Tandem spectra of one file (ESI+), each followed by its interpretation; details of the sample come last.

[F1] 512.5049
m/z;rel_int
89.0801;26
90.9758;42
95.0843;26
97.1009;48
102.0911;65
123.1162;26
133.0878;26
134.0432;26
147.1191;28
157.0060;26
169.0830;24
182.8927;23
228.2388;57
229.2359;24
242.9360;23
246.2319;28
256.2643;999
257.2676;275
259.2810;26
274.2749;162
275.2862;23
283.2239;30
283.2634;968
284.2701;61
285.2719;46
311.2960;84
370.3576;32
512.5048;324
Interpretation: Composition C32H66NO3+; not identified further. tR 405 s.
Peak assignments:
97.1009 C7H13+
102.0911 C5H12NO+
256.2643 C16H34NO+
274.2749 C16H36NO2+
283.2634 C18H35O2+
311.2960 C20H39O2+
512.5048 precursor

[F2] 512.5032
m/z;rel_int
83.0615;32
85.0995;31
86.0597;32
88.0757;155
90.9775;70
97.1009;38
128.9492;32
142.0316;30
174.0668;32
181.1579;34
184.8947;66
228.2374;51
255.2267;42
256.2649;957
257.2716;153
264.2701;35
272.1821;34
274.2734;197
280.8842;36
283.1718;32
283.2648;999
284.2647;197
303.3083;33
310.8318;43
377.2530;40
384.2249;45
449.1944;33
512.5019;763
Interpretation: Composition C32H66NO3+; not identified further. tR 404 s.
Peak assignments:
88.0757 C4H10NO+
256.2649 C16H34NO+
274.2734 C16H36NO2+
283.2648 C18H35O2+
512.5019 precursor

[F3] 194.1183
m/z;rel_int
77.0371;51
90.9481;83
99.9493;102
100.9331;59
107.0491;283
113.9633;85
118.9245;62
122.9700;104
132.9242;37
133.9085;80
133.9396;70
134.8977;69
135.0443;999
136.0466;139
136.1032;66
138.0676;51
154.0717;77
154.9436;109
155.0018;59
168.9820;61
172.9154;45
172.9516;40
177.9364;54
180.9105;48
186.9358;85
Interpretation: Composition C11H16NO2+; not identified further. tR 57 s.
Peak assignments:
107.0491 C7H7O+ (loss of C4H9NO)
135.0443 C8H7O2+ (loss of C3H9N)

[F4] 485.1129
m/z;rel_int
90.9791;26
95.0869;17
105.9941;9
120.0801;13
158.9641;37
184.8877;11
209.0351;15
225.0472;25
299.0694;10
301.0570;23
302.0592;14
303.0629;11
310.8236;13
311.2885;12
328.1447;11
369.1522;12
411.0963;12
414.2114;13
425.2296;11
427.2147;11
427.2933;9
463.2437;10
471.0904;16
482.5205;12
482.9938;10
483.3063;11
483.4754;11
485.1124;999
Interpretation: Composition C23H21F3N2NaO3S+; not identified further. This ion alone may not settle the call. tR 409 s.
Peak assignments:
90.9791 C3NaO2+
105.9941 C2HFNO3+
120.0801 C8H10N+
158.9641 C2HFN2NaO2S+
369.1522 C22H21F2NO2+•
485.1124 precursor

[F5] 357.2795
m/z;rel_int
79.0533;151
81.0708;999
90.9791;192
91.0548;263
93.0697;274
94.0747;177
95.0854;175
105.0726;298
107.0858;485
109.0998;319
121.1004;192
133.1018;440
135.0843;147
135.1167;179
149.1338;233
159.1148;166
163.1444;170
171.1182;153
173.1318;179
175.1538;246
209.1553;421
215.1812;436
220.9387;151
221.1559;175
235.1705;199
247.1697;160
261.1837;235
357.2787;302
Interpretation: Composition C24H37O2+; not identified further. tR 356 s.
Peak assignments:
79.0533 C6H7+
81.0708 C6H9+
91.0548 C7H7+
93.0697 C7H9+
95.0854 C7H11+
107.0858 C8H11+
121.1004 C9H13+
133.1018 C10H13+
135.1167 C10H15+
173.1318 C13H17+ (loss of C11H20O2)
235.1705 C15H23O2+ (loss of C9H14)
247.1697 C16H23O2+ (loss of C8H14)
261.1837 C17H25O2+ (loss of C7H12)
357.2787 precursor

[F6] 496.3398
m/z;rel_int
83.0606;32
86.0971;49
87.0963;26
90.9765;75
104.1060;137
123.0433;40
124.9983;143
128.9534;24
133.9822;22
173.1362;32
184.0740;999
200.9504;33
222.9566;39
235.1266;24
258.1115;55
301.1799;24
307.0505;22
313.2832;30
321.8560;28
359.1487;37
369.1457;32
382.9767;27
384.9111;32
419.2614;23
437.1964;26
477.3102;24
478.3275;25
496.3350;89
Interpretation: Level 3: LPC 16:0 | C24H50NO7P | [M+H]+. The spectrum gives chain length, not branching or attachment site. tR 372 s.
Peak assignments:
86.0971 C5H12N+
104.1060 C5H14NO+
184.0740 C5H15NO4P+
496.3350 precursor

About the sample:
Acquired on: maXis
This injection: method: polar C18 reverse phase, positive ESI, maXis Q-ToF; run type: blank
Data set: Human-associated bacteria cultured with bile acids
